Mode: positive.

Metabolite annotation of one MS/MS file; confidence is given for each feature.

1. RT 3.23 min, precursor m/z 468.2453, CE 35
70.0658/100.0% "C4H8N+", 187.1076/70.9% "C8H15N2O3+", 127.0867/51.6% "C6H11N2O+", 155.0813/40.8% "C7H11N2O2+"
244.1289/28.9% "C10H18N3O4+", 197.1283/18.6% "C10H17N2O2+", 86.0970/11.1% "C5H12N+", 225.1230/7.3% "C11H17N2O3+"
129.0659/5.6% "C5H9N2O2+", 84.0449/4.9% "C4H6NO+"
Annotation: Ion formula C21H34N5O7+; adduct and structure open. Likely class: Polypeptides. (p = 0.99)

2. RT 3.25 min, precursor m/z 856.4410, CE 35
284.1237/100.0% "C12H18N3O5+", 155.0814/67.8% "C7H11N2O2+", 70.0658/48.8% "C4H8N+", 397.2077/42.6%
369.2129/24.5%, 256.1289/15.3% "C11H18N3O4+", 127.0867/14.0% "C6H11N2O+", 643.3287/14.0%
86.0970/12.8% "C5H12N+", 186.1236/12.2% "C8H16N3O2+", 496.2761/12.2%, 72.0814/11.9% "C4H10N+"
300.1550/7.8% "C13H22N3O5+", 102.0553/7.6% "C4H8NO2+", 468.2818/7.3%, 197.1284/7.2% "C10H17N2O2+"
187.0713/5.8% "C7H11N2O4+", 243.1337/5.0% "C11H19N2O4+", 141.1022/4.4% "C7H13N2O+", 247.1288/4.2% "C10H19N2O5+"
214.1185/4.2% "C9H16N3O3+", 215.1390/4.1% "C10H19N2O3+"
Annotation: Likely formula C37H61N9O14 ([M+H]+, ion C37H62N9O14+). Likely class: Carboxylic acids and derivatives. (p = 0.97)

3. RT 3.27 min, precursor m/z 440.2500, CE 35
244.1289/100.0% "C10H18N3O4+", 70.0658/79.5% "C4H8N+", 147.0763/54.1% "C5H11N2O3+", 169.1334/18.6% "C9H17N2O+"
130.0499/15.7% "C5H8NO3+", 227.1023/10.4% "C10H15N2O4+", 197.1283/4.2% "C10H17N2O2+"
Annotation: Likely formula C20H33N5O6 ([M+H]+, ion C20H34N5O6+). Likely class: Polypeptides. (p = 1.00).
Structure candidates for C20H33N5O6 [M+H]+, most likely first: CC(C)C(NC(=O)C1CCCN1)C(=O)N1CCCC1C(=O)NC(CCC(N)=O)C(=O)O (in silico), p=0.22 | not listed, p=0.78

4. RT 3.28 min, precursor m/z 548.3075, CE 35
70.0658/100.0% "C4H8N+", 183.1491/57.7% "C10H19N2O+", 286.1757/39.7% "C13H24N3O4+", 211.1439/30.9% "C11H19N2O2+"
136.0756/28.4% "C8H10NO+", 86.0969/15.5% "C5H12N+", 189.1232/12.2% "C8H17N2O3+", 235.1439/11.3% "C13H19N2O2+"
72.0814/9.1% "C4H10N+", 120.0809/7.4% "C8H10N+", 129.1022/5.0% "C6H13N2O+", 84.0813/5.0% "C5H10N+"
110.0715/4.8% "C5H8N3+", 227.1018/4.6%
Annotation: Ion formula C27H42N5O7+; adduct and structure open. Likely class: Polypeptides. (p = 1.00)

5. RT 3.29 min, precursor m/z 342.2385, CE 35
229.1544/100.0% "C11H21N2O3+", 70.0657/95.0% "C4H8N+", 86.0969/24.0% "C5H12N+", 183.1491/11.1% "C10H19N2O+"
211.1439/4.6% "C11H19N2O2+"
Annotation: Neutral formula C17H31N3O4 ([M+H]+); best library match diprotin A, SMILES C(NC(=O)C1CCCN1C(=O)C(N)C(C)CC)(C(=O)O)C(C)CC. No standard was run, so an isomer is possible. Compound class: Carboxylic acids and derivatives.

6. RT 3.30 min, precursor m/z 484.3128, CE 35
70.0658/100.0% "C4H8N+", 86.0969/70.6% "C5H12N+", 215.1389/70.3% "C10H19N2O3+", 127.0867/66.8% "C6H11N2O+"
155.0814/62.3% "C7H11N2O2+", 129.1023/44.4% "C6H13N2O+", 272.1603/37.9% "C12H22N3O4+", 72.0815/33.0% "C4H10N+"
84.0813/31.4% "C5H10N+", 147.1127/19.1% "C6H15N2O2+", 185.1647/18.6% "C10H21N2O+", 130.0862/16.3% "C6H12NO2+"
484.3128/13.0% "C23H42N5O6+ precursor", 371.1442/10.4%, 110.0715/9.9% "C5H8N3+", 327.1171/9.2%
120.0809/8.6% "C8H10N+", 197.1281/8.3% "C10H17N2O2+", 440.2014/8.3%, 183.1490/8.2% "C10H19N2O+"
240.1342/8.1% "C11H18N3O3+", 229.0610/7.6% "C12H9N2O3+", 213.1601/6.8% "C11H21N2O2+", 169.1338/6.3% "C9H17N2O+"
326.1126/6.2%, 353.2180/5.8% "C17H29N4O4+", 226.1550/5.2% "C11H20N3O2+", 254.1501/5.2% "C12H20N3O3+"
84.0451/4.9% "C4H6NO+", 260.1978/4.8% "C12H26N3O3+", 181.0974/4.8% "C9H13N2O2+", 230.0648/4.8%
273.0879/4.6%, 231.1134/4.6% "C13H15N2O2+", 255.1350/4.5% "C12H19N2O4+", 222.1238/4.2% "C11H16N3O2+"
Annotation: Likely formula C23H41N5O6 ([M+H]+, ion C23H42N5O6+). Likely class: Polypeptides. (p = 0.95).
Structure candidates for C23H41N5O6 [M+H]+, most likely first: CC(C)CC(NC(=O)C(N)C(C)C)C(=O)NCC(=O)N1CCCC1C(=O)NC(C(=O)O)C(C)C, p=0.47 | CCC(C)C(NC(=O)C(N)C(C)C)C(=O)NCC(=O)N1CCCC1C(=O)NC(C(=O)O)C(C)C (in silico), p=0.04 | CCC(C)C(N)C(=O)NC(C(=O)NCC(=O)N1CCCC1C(=O)NC(C(=O)O)C(C)C)C(C)C (in silico), p=0.04 | not listed, p=0.45

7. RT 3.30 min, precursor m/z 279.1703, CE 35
86.0969/100.0% "C5H12N+", 70.0658/67.8% "C4H8N+", 120.0809/7.5% "C8H10N+", 69.0705/7.3% "C5H9+"
166.0862/4.9% "C9H12NO2+"
Annotation: Likely formula C15H22N2O3 ([M+H]+, ion C15H23N2O3+). Likely class: Carboxylic acids and derivatives. (p = 0.95).
Structure candidates for C15H22N2O3 [M+H]+, most likely first: H-Leu-Phe-OH, CC(C)CC(N)C(=O)NC(Cc1ccccc1)C(=O)O, p=0.07 | H-Ile-Phe, CCC(C)C(N)C(=O)NC(Cc1ccccc1)C(=O)O, p=0.05 | Phenylalanylisoleucine, CCC(C)C(NC(=O)C(N)Cc1ccccc1)C(=O)O, p=0.05 | H-Phe-Leu-OH, CC(C)CC(NC(=O)C(N)Cc1ccccc1)C(=O)O, p=0.04 | not listed, p=0.79

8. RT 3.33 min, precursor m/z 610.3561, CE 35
70.0657/100.0% "C4H8N+", 183.1491/56.1% "C10H19N2O+", 215.1389/28.8% "C10H19N2O3+", 155.0813/27.1% "C7H11N2O2+"
127.0866/23.4% "C6H11N2O+", 226.1184/18.5% "C10H16N3O3+", 272.1602/13.3% "C12H22N3O4+", 311.2072/12.8%
368.2288/8.4%, 240.1703/6.2% "C12H22N3O2+", 86.0969/5.9% "C5H12N+", 396.2236/5.7% "C18H30N5O5+"
482.2969/5.3% "C23H40N5O6+", 211.1439/5.0% "C11H19N2O2+", 268.1653/4.8% "C13H22N3O3+"
Annotation: Likely formula C28H47N7O8 ([M+H]+, ion C28H48N7O8+). Likely class: Polypeptides. (p = 0.95)

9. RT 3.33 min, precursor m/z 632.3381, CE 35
632.3368/100.0% "C28H47N7NaO8+ precursor", 533.2688/99.8% "C23H38N6NaO7+ (C5H9NO lost)", 333.1893/36.7%, 436.2160/31.5%
390.2105/13.2%, 405.2104/9.6%, 70.0658/5.4% "C4H8N+", 308.1577/4.6%
379.1952/4.3%, 462.2317/4.2%, 532.2849/4.2% "C23H39N7NaO6+"
Annotation: Likely formula C28H47N7O8 ([M+Na]+, ion C28H47N7NaO8+). Another ion of the same compound would help confirm this. (p = 0.91)

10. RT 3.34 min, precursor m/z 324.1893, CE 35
211.1051/100.0% "C8H16N2NaO3+", 324.1889/94.4% "C14H27N3NaO4+ precursor", 86.0969/54.4% "C5H12N+", 70.0658/38.4% "C4H8N+"
154.0837/17.5% "C6H13NNaO2+", 72.0814/12.3% "C4H10N+", 183.1133/10.0% "C9H15N2O2+", 306.1805/8.3%
84.0813/8.0% "C5H10N+", 110.0716/7.9% "C5H8N3+", 120.0810/7.3% "C8H10N+", 232.1530/7.1%
232.1854/6.5%, 129.1021/6.4% "C6H13N2O+", 232.1196/5.8%, 84.0451/5.7% "C4H6NO+"
175.0865/5.7% "C10H11N2O+", 98.0215/5.6% "C2H5NNaO2+", 165.1012/5.4%, 183.1492/5.4% "C10H19N2O+"
167.1551/5.1% "C10H19N2+", 211.1432/5.0%
Annotation: Likely formula C14H27N3O4 ([M+Na]+, ion C14H27N3NaO4+). (p = 0.94)

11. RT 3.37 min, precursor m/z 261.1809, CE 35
100.0761/100.0% "C5H10NO+", 163.1076/50.9% "C6H15N2O3+ (C6H10O lost)", 84.0813/29.8% "C5H10N+", 145.0971/28.9% "C6H13N2O2+"
130.0863/23.1% "C6H12NO2+", 82.0657/21.5% "C5H8N+", 128.0707/19.1% "C6H10NO2+", 71.0862/14.5% "C5H11+"
99.0808/12.0% "C6H11O+", 56.0502/8.9% "C3H6N+", 70.0658/8.9% "C4H8N+", 99.0919/4.6% "C5H11N2+"
261.1808/4.4% "C12H25N2O4+ precursor"
Annotation: Likely formula C12H24N2O4 ([M+H]+, ion C12H25N2O4+). Likely class: Carboxylic acids and derivatives. (p = 0.98).
Structure candidates for C12H24N2O4 [M+H]+, most likely first: CCCCCC(=O)N(O)CCCCC(N)C(=O)O (in silico), p=0.06 | CCCCCC(=O)N(O)C(CCCCN)C(=O)O (in silico), p=0.04 | not listed, p=0.90

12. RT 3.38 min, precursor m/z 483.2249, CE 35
483.2239/100.0% "C20H36N4NaO6S+ precursor", 370.1404/82.5% "C14H25N3NaO5S+", 326.1141/80.1% "C12H21N3NaO4S+", 229.0616/46.7%
439.1979/44.9% "C18H32N4NaO5S+ (C2H4O lost)", 273.0877/35.0%, 70.0658/16.7% "C4H8N+", 138.0526/15.5% "C5H9NNaO2+"
251.1363/10.8%, 269.0933/10.6% "C10H18N2NaO3S+", 86.0969/9.4% "C5H12N+", 382.1764/6.6%
84.0813/5.6% "C5H10N+", 120.0810/4.1% "C8H10N+", 129.1023/3.8% "C6H13N2O+", 255.0773/3.5%
72.0814/3.4% "C4H10N+", 96.0424/3.4% "C3H7NNaO+", 110.0715/3.3% "C5H8N3+"
Annotation: Likely formula C20H36N4O6S ([M+Na]+, ion C20H36N4NaO6S+). Likely class: Carboxylic acids and derivatives. (p = 0.97).
Structure candidates for C20H36N4O6S [M+Na]+, most likely first: CSCCC(NC(=O)C(N)C(C)O)C(=O)N1CCCC1C(=O)NC(CC(C)C)C(=O)O (in silico), p=0.06 | CCC(C)C(NC(=O)C1CCCN1C(=O)C(CCSC)NC(=O)C(N)C(C)O)C(=O)O (in silico), p=0.05 | not listed, p=0.89

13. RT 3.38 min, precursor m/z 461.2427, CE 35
70.0658/100.0% "C4H8N+", 229.1544/83.9% "C11H21N2O3+", 110.0715/35.9% "C5H8N3+", 157.0971/29.3% "C7H13N2O2+"
223.1552/15.7%, 205.1004/11.5% "C8H17N2O2S+", 251.1499/11.5%, 178.1338/9.5% "C10H16N3+"
101.0713/6.6% "C4H9N2O+", 183.1490/4.2% "C10H19N2O+"
Annotation: Ion formula C20H37N4O6S+; adduct and structure open. Another ion of the same compound would help confirm this. (p = 0.97)

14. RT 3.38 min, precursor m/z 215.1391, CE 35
70.0657/100.0% "C4H8N+", 215.1389/14.5% "C10H19N2O3+ precursor", 86.0970/5.2% "C5H12N+"
Annotation: Ion formula C10H19N2O3+; adduct and structure open. Likely class: Carboxylic acids and derivatives. May be an in-source fragment. (p = 1.00)

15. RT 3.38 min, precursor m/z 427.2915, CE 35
70.0658/100.0% "C4H8N+", 215.1389/96.1% "C10H19N2O3+", 86.0969/22.3% "C5H12N+", 72.0814/19.1% "C4H10N+"
185.1648/12.4% "C10H21N2O+", 169.1335/8.0% "C9H17N2O+", 183.1492/4.3% "C10H19N2O+"
Annotation: Likely formula C21H38N4O5 ([M+H]+, ion C21H39N4O5+). Likely class: Polypeptides. (p = 1.00).
Structure candidates for C21H38N4O5 [M+H]+, most likely first: CC(C)CC(NC(=O)C(N)C(C)C)C(=O)N1CCCC1C(=O)NC(C(=O)O)C(C)C, p=0.15 | CCC(C)C(NC(=O)C(N)C(C)C)C(=O)N1CCCC1C(=O)NC(C(=O)O)C(C)C (in silico), p=0.07 | not listed, p=0.78

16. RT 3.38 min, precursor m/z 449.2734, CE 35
449.2730/100.0% "C21H38N4NaO5+ precursor", 350.2048/87.5% "C16H29N3NaO4+ (C5H9NO lost)", 253.1521/34.3% "C11H22N2NaO3+", 138.0525/19.6% "C5H9NNaO2+"
70.0658/14.4% "C4H8N+", 86.0970/7.8% "C5H12N+", 336.1885/7.5%, 237.1208/6.0% "C10H18N2NaO3+"
72.0815/4.1% "C4H10N+"
Annotation: Likely formula C21H38N4O5 ([M+Na]+, ion C21H38N4NaO5+). (p = 0.98).
Structure candidates for C21H38N4O5 [M+Na]+, most likely first: CCC(C)C(NC(=O)C(N)C(C)C)C(=O)N1CCCC1C(=O)NC(C(=O)O)C(C)C (in silico), p=0.06 | CCC(C)C(N)C(=O)NC(C(=O)N1CCCC1C(=O)NC(C(=O)O)C(C)C)C(C)C (in silico), p=0.04 | CC(C)CC(NC(=O)C(N)C(C)C)C(=O)N1CCCC1C(=O)NC(C(=O)O)C(C)C, p=0.04 | not listed, p=0.86

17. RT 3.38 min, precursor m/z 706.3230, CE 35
428.2133/100.0%, 70.0658/84.4% "C4H8N+", 331.1608/47.8%, 226.1184/39.9% "C10H16N3O3+"
216.0978/23.2% "C8H14N3O4+", 251.1210/22.3% "C13H19N2OS+", 217.0818/19.0% "C8H13N2O5+", 115.0868/14.8% "C5H11N2O+"
126.0550/12.7% "C6H8NO2+", 98.0605/12.2% "C5H8NO+", 234.1082/12.1% "C8H16N3O5+", 198.1235/11.5% "C9H16N3O2+"
101.0713/11.3% "C4H9N2O+", 195.1127/10.2% "C10H15N2O2+", 104.0532/9.5% "C4H10NS+", 323.1710/9.2%
206.0998/9.1%, 314.1343/8.6% "C13H20N3O6+", 120.0809/8.5% "C8H10N+", 279.1154/8.0%
84.0449/7.3% "C4H6NO+", 341.1819/6.2%, 106.0501/5.4% "C3H8NO3+", 313.1501/4.8%
305.1603/4.6%, 244.1289/4.4% "C10H18N3O4+", 167.1179/4.1% "C9H15N2O+"
Annotation: Likely formula C32H47N7O9S ([M+H]+, ion C32H48N7O9S+). Likely class: Polypeptides. (p = 0.97).
Structure candidates for C32H47N7O9S [M+H]+, most likely first: CSCCC(N)C(=O)NC(Cc1ccccc1)C(=O)N1CCCC1C(=O)N1CCCC1C(=O)NC(CCC(N)=O)C(=O)NC(CO)C(=O)O (in silico), p=0.18 | not listed, p=0.82

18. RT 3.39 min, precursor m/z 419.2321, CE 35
217.1368/100.0% "C10H21N2OS+", 172.1153/67.3% "C9H18NS+", 86.0969/41.8% "C5H12N+", 104.0532/38.5% "C4H10NS+"
129.1023/12.7% "C6H13N2O+", 70.0658/12.6% "C4H8N+", 245.1320/8.7% "C11H21N2O2S+", 175.1071/8.5% "C7H15N2O3+"
56.0502/7.4% "C3H6N+", 169.1339/5.4% "C9H17N2O+", 72.0815/5.4% "C4H10N+", 71.0862/4.9% "C5H11+"
118.0864/4.9% "C5H12NO2+", 120.0808/4.3% "C8H10N+", 171.1125/4.0% "C8H15N2O2+"
Annotation: Likely formula C18H34N4O5S ([M+H]+, ion C18H35N4O5S+). Likely class: Polypeptides. (p = 0.99).
Structure candidates for C18H34N4O5S [M+H]+, most likely first: CSCCC(N)C(=O)NC(CC(C)C)C(=O)NCC(=O)NC(C(=O)O)C(C)C (in silico), p=0.07 | CCC(C)C(NC(=O)C(N)CCSC)C(=O)NCC(=O)NC(C(=O)O)C(C)C (in silico), p=0.05 | not listed, p=0.88
